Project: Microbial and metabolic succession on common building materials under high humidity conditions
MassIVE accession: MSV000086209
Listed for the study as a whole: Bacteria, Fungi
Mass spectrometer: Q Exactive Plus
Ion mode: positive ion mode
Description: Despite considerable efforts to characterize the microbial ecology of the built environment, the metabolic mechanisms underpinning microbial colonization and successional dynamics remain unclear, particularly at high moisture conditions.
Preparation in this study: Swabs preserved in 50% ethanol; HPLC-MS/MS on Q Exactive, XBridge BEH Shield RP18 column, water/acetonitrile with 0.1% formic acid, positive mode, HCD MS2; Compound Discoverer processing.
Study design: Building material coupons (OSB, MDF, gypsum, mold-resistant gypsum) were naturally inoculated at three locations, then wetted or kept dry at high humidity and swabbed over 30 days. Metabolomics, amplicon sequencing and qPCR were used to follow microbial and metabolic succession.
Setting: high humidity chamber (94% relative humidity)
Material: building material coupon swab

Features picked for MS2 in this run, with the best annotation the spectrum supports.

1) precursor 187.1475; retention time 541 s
131.085 999 C10H11+
145.101 325 C11H13+
160.097 113
187.148 112 C14H19+ (precursor)
117.070 72 C9H9+
132.089 58
71.086 48 C5H11+
57.071 33
142.086 22
Interpretation: Composition C14H19+; not identified further. Estimated probability 0.99.

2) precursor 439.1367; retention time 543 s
439.138 999 C24H23O8+ (precursor)
397.127 576 C22H21O7+
398.130 112
365.101 91 C21H17O6+
383.111 89 C21H19O7+
407.111 56 C23H19O7+
367.116 29 C21H19O6+
348.097 21
393.096 18
351.084 16
321.111 14
384.113 14
338.112 13
408.113 12
366.103 10
363.122 10
395.148 9
294.124 8
Interpretation: Composition C24H23O8+; not identified further. Class: Coumarins and derivatives. Estimated probability 1.00.

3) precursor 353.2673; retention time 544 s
261.221 999 C18H29O+
95.086 858 C7H11+
81.070 745 C6H9+
67.055 639 C5H7+
121.101 632 C9H13+
93.070 545 C7H9+
135.116 483 C10H15+
149.131 440 C11H17+
107.086 426 C8H11+
173.132 421 C13H17+
109.101 392 C8H13+
243.211 353 C18H27+
79.055 281 C6H7+
159.117 278 C12H15+
161.132 240 C12H17+
163.148 225 C12H19+
187.148 219 C14H19+
145.101 201 C11H13+
Interpretation: Lipid MG 18:3 (C21H36O4, [M+H]+); chains and positions are not fixed. Estimated probability 0.93.

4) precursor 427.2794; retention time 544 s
233.153 999 C15H21O2+
114.091 773 C6H12NO+
72.081 571 C4H10N+
205.158 482 C14H21O+
142.086 293 C7H12NO2+
160.096 264 C7H14NO3+
187.148 252 C14H19+
133.101 166 C10H13+
118.086 136 C5H12NO2+
147.116 130 C11H15+
215.142 124 C15H19O+
234.156 123
177.163 94
206.161 57
145.101 54 C11H13+
131.085 52 C10H11+
121.101 47 C9H13+
189.164 42 C14H21+
Interpretation: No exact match. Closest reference: Purpuride, CC(=O)NC(C(=O)OC1CCC(C)(C)C2CCC3=C(COC3=O)C12C)C(C)C ([M+NH4]+ 409.2697), shifted by +18.0106 (+H2O). Ion formula C22H39N2O6+. The scaffold is a hypothesis.

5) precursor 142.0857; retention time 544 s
79.018 999 C5H3O+
72.081 967 C4H10N+
125.023 738
88.023 445
97.101 378
70.013 318
55.055 292 C4H7+
101.055 269
83.086 209 C6H11+
88.076 135 C4H10NO+
142.086 134 C7H12NO2+ (precursor)
114.091 127 C6H12NO+
60.045 124 C2H6NO+
115.054 103
59.050 91 C3H7O+
81.070 70 C6H9+
71.050 66 C4H7O+
85.065 64 C5H9O+
Interpretation: Composition C7H12NO2+; not identified further. Estimated probability 0.98.

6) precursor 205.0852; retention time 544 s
149.023 999 C8H5O3+
87.044 209 C4H7O2+
57.070 68 C4H9+
205.085 65 C12H13O3+ (precursor)
187.148 54
147.117 46
93.070 38
109.101 37
81.070 34
150.026 32
146.165 31
85.028 27
71.887 24
66.953 23
Interpretation: Composition C12H13O3+; not identified further. Estimated probability 1.00.

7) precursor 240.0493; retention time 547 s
196.060 999 C9H10NO4+
222.039 773 C10H8NO5+
105.034 745 C7H5O+
163.075 431
177.018 382 C9H5O4+
59.050 318
103.075 290
149.022 61 C8H5O3+
177.003 59
81.034 55 C5H5O+
95.049 54 C6H7O+
95.086 52
148.813 48
203.178 47
113.934 47
89.060 46
192.913 42
223.044 42
Interpretation: Composition C10H10NO6+; not identified further. Estimated probability 0.95.

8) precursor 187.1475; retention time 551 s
131.085 999 C10H11+
145.101 262 C11H13+
187.148 128 C14H19+ (precursor)
69.045 97
109.101 89 C8H13+
117.070 78 C9H9+
132.089 65
119.975 36
81.070 33
145.059 32
71.086 32
57.071 27
107.086 27
72.916 20
176.133 18
80.071 15
75.026 15
Interpretation: Composition C14H19+; not identified further. Estimated probability 0.99.

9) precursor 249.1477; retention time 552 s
131.085 999 C10H11+
133.028 651 C8H5O2+
231.138 523 C15H19O2+
145.101 375 C11H13+
161.096 363 C11H13O+
161.059 300 C10H9O2+
149.059 210 C9H9O2+
213.127 158 C15H17O+
249.148 152 C15H21O3+ (precursor)
147.044 118 C9H7O2+
117.070 112 C9H9+
118.078 111 C9H10+•
195.117 110 C15H15+
175.075 106 C11H11O2+
81.070 48 C6H9+
187.148 46 C14H19+
189.092 43
185.132 43 C14H17+
Interpretation: Composition C15H21O3+; not identified further. Estimated probability 1.00.

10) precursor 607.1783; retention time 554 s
304.093 999 C16H16O6+•
505.148 946 C28H25O9+
549.137 789 C29H25O11+
507.127 558 C27H23O10+
465.118 422 C25H21O9+
491.091 410
463.137 352 C26H23O8+
531.128 340 C29H23O10+
220.073 271 C12H12O4+•
246.052 214 C13H10O5+•
489.116 191 C27H21O9+
506.153 163
262.083 147 C14H14O5+•
533.140 146
421.129 140 C24H21O7+
447.108 134 C25H19O8+
523.159 122 C28H27O10+
547.157 121 C30H27O10+
Interpretation: Composition C32H31O12+; not identified further. Class: Naphthopyrans. Estimated probability 0.98.

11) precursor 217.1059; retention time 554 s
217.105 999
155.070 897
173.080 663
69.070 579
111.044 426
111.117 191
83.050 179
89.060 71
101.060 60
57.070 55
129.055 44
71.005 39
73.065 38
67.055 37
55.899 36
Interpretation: Unknown.

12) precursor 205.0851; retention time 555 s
149.023 999 C8H5O3+
87.044 146 C4H7O2+
57.070 136 C4H9+
149.133 32
205.085 30 C12H13O3+ (precursor)
107.086 30
121.101 27
162.057 26
150.027 24
81.070 20
110.853 19
104.016 19
124.120 18
Interpretation: Composition C12H13O3+; not identified further. May be an in-source fragment. Estimated probability 1.00.

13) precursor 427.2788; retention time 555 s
233.153 999 C15H21O2+
114.091 808 C6H12NO+
72.081 536 C4H10N+
205.158 441 C14H21O+
142.086 268 C7H12NO2+
187.148 260 C14H19+
133.101 251 C10H13+
160.097 232 C7H14NO3+
118.086 159 C5H12NO2+
95.086 100 C7H11+
234.156 95
147.117 94 C11H15+
215.142 88 C15H19O+
81.070 86 C6H9+
177.164 79 C13H21+
145.101 51 C11H13+
131.085 50 C10H11+
163.076 41 C10H11O2+
Interpretation: Likely formula C22H35NO6 ([M+NH4]+, ion C22H39N2O6+). Estimated probability 0.99.

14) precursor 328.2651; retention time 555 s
75.027 999 C3H7S+
93.037 339 C3H9OS+
98.984 247
117.073 202 C6H13S+
304.229 177
286.220 136 C16H32NOS+
76.026 43
305.233 20
242.230 19
95.086 14
121.102 14
174.992 10
91.055 10
Interpretation: Formula only (level 4): C19H37NOS, [M+H]+.

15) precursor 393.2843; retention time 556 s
376.258 999 C21H34N3O3+
233.153 302 C15H21O2+
72.081 161 C4H10N+
377.261 148
114.091 139 C6H12NO+
341.055 96
234.156 86
118.086 47 C5H12NO2+
131.085 43 C10H11+
149.023 32
133.028 31
134.032 31
132.089 28
160.096 27
142.086 26
145.101 22
95.086 21
81.070 18
Interpretation: Best ion formula, uncertain: C21H37N4O3+. Estimated probability 0.79.

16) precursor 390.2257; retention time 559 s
131.085 999 C10H11+
133.028 892 C8H5O2+
231.137 700 C15H19O2+
72.081 385 C4H10N+
161.059 343 C10H9O2+
145.101 335 C11H13+
114.091 294 C6H12NO+
149.059 270 C9H9O2+
213.127 182 C15H17O+
195.116 151 C15H15+
175.075 148 C11H11O2+
117.070 113 C9H9+
118.086 104 C5H12NO2+
147.044 100 C9H7O2+
203.143 97 C14H19O+
159.080 92 C11H11O+
187.148 85 C14H19+
185.132 78 C14H17+
Interpretation: Composition C22H32NO5+; not identified further. Class: Naphthofurans. Estimated probability 1.00.

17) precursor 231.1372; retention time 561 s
151.075 999 C9H11O2+
231.138 923 C15H19O2+ (precursor)
137.059 336 C8H9O2+
131.086 301 C10H11+
213.127 263 C15H17O+
161.060 197 C10H9O2+
185.132 174 C14H17+
95.086 173 C7H11+
133.028 166 C8H5O2+
145.101 149 C11H13+
133.064 136 C9H9O+
175.075 136 C11H11O2+
185.059 120
91.055 97 C7H7+
195.117 89 C15H15+
105.070 83 C8H9+
129.070 83 C10H9+
149.059 57 C9H9O2+
Interpretation: Composition C15H19O2+; not identified further. Estimated probability 1.00. Co-elutes with 16, which gives this ion as a fragment: possibly formed in the source.

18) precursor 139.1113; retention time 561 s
83.050 999 C5H7O+
139.111 605 C9H15O+ (precursor)
93.070 550 C7H9+
121.101 483 C9H13+
69.070 389 C5H9+
56.965 303
98.962 262
79.055 230 C6H7+
116.972 133
97.065 131 C6H9O+
98.985 113
81.070 104 C6H9+
95.050 89 C6H7O+
95.086 79 C7H11+
90.022 78
114.862 61
134.051 57
57.003 55
Interpretation: Composition C9H15O+; not identified further. Estimated probability 1.00.

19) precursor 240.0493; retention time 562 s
196.060 999 C9H10NO4+
105.034 678 C7H5O+
222.038 671 C10H8NO5+
163.075 534
59.050 353
103.076 303
177.018 239 C9H5O4+
224.055 65
149.023 51 C8H5O3+
119.085 43
95.086 42
118.875 39
81.034 39
197.065 36
91.054 35
Interpretation: Composition C10H10NO6+; not identified further. Estimated probability 0.95.

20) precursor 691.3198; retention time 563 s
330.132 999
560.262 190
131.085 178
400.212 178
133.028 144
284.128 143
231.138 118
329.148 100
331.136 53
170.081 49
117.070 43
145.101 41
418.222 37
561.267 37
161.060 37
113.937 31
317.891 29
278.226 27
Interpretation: No annotation.

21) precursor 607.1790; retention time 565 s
505.147 999 C28H25O9+
304.094 944 C16H16O6+•
549.138 916 C29H25O11+
507.128 540 C27H23O10+
491.098 418 C26H19O10+
531.126 352 C29H23O10+
463.140 296 C26H23O8+
465.118 270 C25H21O9+
523.158 248 C28H27O10+
220.072 233 C12H12O4+•
246.051 138 C13H10O5+•
489.119 125 C27H21O9+
506.156 101 C28H26O9+•
286.082 98
555.290 97
305.097 96
262.083 95
533.139 93
Interpretation: Composition C32H31O12+; not identified further. Class: Naphthopyrans. Estimated probability 0.98.

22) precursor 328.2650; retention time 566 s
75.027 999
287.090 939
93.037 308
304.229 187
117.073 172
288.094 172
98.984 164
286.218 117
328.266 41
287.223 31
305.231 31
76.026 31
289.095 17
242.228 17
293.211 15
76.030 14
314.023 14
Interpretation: Unknown.

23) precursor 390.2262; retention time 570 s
131.085 999 C10H11+
133.028 936 C8H5O2+
231.137 767 C15H19O2+
72.081 471 C4H10N+
114.091 440 C6H12NO+
161.059 421 C10H9O2+
145.101 348 C11H13+
149.059 272 C9H9O2+
149.023 240 C8H5O3+
213.127 224 C15H17O+
118.086 164 C5H12NO2+
195.116 155
175.075 143 C11H11O2+
117.070 123 C9H9+
147.044 108 C9H7O2+
69.070 93 C5H9+
159.079 93 C11H11O+
187.148 84 C14H19+
Interpretation: Composition C22H32NO5+; not identified further. Class: Naphthofurans. Estimated probability 1.00.

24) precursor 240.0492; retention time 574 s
196.060 999 C9H10NO4+
222.039 679 C10H8NO5+
105.034 621 C7H5O+
200.200 554
163.075 444
59.050 301
177.017 293 C9H5O4+
103.076 216
223.061 86
164.078 68
149.023 65 C8H5O3+
195.029 64 C9H7O5+
163.148 55
223.042 49
179.033 47
89.060 42
121.101 40
Interpretation: Composition C10H10NO6+; not identified further. Estimated probability 0.95.

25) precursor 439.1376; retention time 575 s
439.138 999 C24H23O8+ (precursor)
397.127 560 C22H21O7+
200.092 129
398.131 84
81.070 64 C6H9+
383.111 61 C21H19O7+
365.100 38 C21H17O6+
83.086 37 C6H11+
95.086 34 C7H11+
69.070 31 C5H9+
135.117 30 C10H15+
241.121 27 C16H17O2+
407.112 27 C23H19O7+
121.101 25 C9H13+
109.101 22
283.204 21
97.065 19
351.084 18
Interpretation: Likely formula C24H22O8 ([M+H]+, ion C24H23O8+). Estimated probability 0.94.
Chance of each structure for C24H22O8 [M+H]+: Kotanin, COc1cc(C)c2c(OC)cc(=O)oc2c1-c1c(OC)cc(C)c2c(OC)cc(=O)oc12, p=30%; COc1cc2oc(=O)cc(OC)c2c(C)c1-c1c(OC)cc(C)c2c(OC)cc(=O)oc12, p=4%; none of these, p=66%

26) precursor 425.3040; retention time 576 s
81.070 999 C6H9+
95.086 987 C7H11+
109.101 695 C8H13+
69.070 689 C5H9+
67.055 481 C5H7+
83.086 478 C6H11+
123.117 440 C9H15+
107.086 344 C8H11+
425.304 334 C28H41O3+ (precursor)
121.101 298 C9H13+
131.085 293 C10H11+
161.132 284 C12H17+
231.137 282 C15H19O2+
407.294 250 C28H39O2+
93.070 226 C7H9+
97.101 219 C7H13+
135.117 209 C10H15+
71.086 195 C5H11+
Interpretation: Composition C28H41O3+; not identified further. Estimated probability 1.00.

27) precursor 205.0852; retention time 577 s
149.023 999 C8H5O3+
87.045 182 C4H7O2+
57.071 134 C4H9+
150.027 33
187.148 33
161.132 23
95.086 19
136.926 18
107.086 17
149.094 15
81.070 15
84.058 13
Interpretation: Composition C12H13O3+; not identified further. Estimated probability 1.00.

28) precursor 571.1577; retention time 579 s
571.158 999 C32H27O10+ (precursor)
539.131 433 C31H23O9+
538.123 361 C31H22O9+•
286.082 275 C16H14O5+•
556.133 234
524.109 179 C30H20O9+•
299.089 163
472.114 147 C27H20O8+•
498.092 123 C28H18O9+•
525.114 104
540.133 85
514.124 82 C29H22O9+•
300.097 68
508.116 64 C30H20O8+•
471.108 63 C27H19O8+
511.137 62 C30H23O8+
557.136 59
531.129 59 C29H23O10+
Interpretation: Composition C32H27O10+; not identified further. Class: Naphthopyrans. Estimated probability 1.00.

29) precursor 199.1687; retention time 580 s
69.070 999 C5H9+
74.097 627
111.117 531 C8H15+
158.154 176
100.076 145
128.950 142
96.961 126
83.086 109 C6H11+
114.971 72
117.959 69
135.945 62
55.055 58 C4H7+
81.070 51 C6H9+
107.086 40
95.086 40
93.070 39
163.147 39
135.080 38
Interpretation: Likely formula C12H22O2 ([M+H]+, ion C12H23O2+). Estimated probability 0.94.
